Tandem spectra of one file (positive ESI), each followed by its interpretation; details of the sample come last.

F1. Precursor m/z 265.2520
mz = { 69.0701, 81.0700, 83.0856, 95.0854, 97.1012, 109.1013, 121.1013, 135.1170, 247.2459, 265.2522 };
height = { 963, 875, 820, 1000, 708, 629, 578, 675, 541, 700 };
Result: C18H33O+; most likely C18H34O2 as [M+H-H2O]+. No structure assigned. Class: Fatty Acyls. Retention time: 5.4 min.
Peaks: 265.2522 precursor; 135.1170 C10H15+; 121.1013 C9H13+; 109.1013 C8H13+; 97.1012 C7H13+; 95.0854 C7H11+; 83.0856 C6H11+; 81.0700 C6H9+; 69.0701 C5H9+

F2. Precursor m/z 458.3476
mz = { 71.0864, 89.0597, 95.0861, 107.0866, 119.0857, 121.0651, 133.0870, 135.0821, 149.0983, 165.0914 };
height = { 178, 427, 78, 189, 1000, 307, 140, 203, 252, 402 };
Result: C25H48NO6+; most likely C25H44O6 as [M+NH4]+. No structure assigned. Retention time: 5.5 min.
Structure candidates for C25H44O6 [M+NH4]+, most likely first: CCCCCCC(C)(C)c1ccc(OCCOCCOCCOCCOCCO)cc1, p=0.18; CCCCCCCCCc1ccc(OCCOCCOCCOCCOCCO)cc1, p=0.12; not listed, p=0.70
Peaks: 165.0914 C10H13O2+; 121.0651 C8H9O+; 119.0857 C9H11+; 107.0866 C8H11+; 95.0861 C7H11+; 71.0864 C5H11+

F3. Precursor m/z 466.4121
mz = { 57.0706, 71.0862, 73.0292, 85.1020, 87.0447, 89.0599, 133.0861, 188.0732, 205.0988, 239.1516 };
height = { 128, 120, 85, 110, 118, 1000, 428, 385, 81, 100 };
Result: C25H56NO6+; most likely C25H52O6 as [M+NH4]+. No structure assigned. Class: Organooxygen compounds. Retention time: 5.6 min.
Structure candidates for C25H52O6 [M+NH4]+, most likely first: CCCCCCCCCCCCCCCOCCOCCOCCOCCOCCO, p=0.45; not listed, p=0.55
Peaks: 87.0447 C4H7O2+; 85.1020 C6H13+; 73.0292 C3H5O2+; 71.0862 C5H11+; 57.0706 C4H9+

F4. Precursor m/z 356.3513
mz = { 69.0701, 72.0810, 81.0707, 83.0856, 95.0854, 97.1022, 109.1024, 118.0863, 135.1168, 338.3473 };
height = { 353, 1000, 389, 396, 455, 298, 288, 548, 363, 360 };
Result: Level 3: related to FA 22:1, with +H3N (+17.0265 Da). Ion formula C22H46NO2+. The formula is firmer than the structure. Retention time: 5.7 min.
Peaks: 135.1168 C10H15+; 97.1022 C7H13+; 95.0854 C7H11+; 83.0856 C6H11+; 81.0707 C6H9+; 72.0810 C4H10N+; 69.0701 C5H9+

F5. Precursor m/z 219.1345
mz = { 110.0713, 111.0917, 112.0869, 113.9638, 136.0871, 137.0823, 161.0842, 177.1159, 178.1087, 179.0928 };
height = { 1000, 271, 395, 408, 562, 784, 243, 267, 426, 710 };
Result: Ion formula C10H15N6+; adduct and structure open. Retention time: 6.3 min.
Peaks: 178.1087 C8H12N5+ (C2H3N lost); 137.0823 C6H9N4+ (C4H6N2 lost); 136.0871 C7H10N3+ (C3H5N3 lost); 112.0869 C5H10N3+; 111.0917 C6H11N2+; 110.0713 C5H8N3+

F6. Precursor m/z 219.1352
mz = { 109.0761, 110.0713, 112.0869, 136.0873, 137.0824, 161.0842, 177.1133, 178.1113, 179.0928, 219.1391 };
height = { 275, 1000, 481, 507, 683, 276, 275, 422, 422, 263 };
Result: Ion formula C10H15N6+; adduct and structure open. Retention time: 7.5 min.
Peaks: 137.0824 C6H9N4+ (C4H6N2 lost); 136.0873 C7H10N3+ (C3H5N3 lost); 112.0869 C5H10N3+; 110.0713 C5H8N3+; 109.0761 C6H9N2+

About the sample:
Sample origin: Mus musculus
MS platform: Q-Exactive
Study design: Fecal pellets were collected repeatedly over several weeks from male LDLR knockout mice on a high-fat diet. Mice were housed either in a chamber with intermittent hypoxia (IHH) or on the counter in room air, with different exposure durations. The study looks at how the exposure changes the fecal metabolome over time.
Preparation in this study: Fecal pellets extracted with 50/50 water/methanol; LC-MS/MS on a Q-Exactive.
Time: collection 8
Dose: 8 weeks
Material: feces
Latitude and longitude as deposited: 32.84 N, 117.26 W
Treatment: room air control
Extract: 50/50 water/methanol
Medium: high-fat diet
Setting: On counter
Cage: 4
Genotype: LDLR knockout
Data set: Mouse Fecal Metabolites
Repository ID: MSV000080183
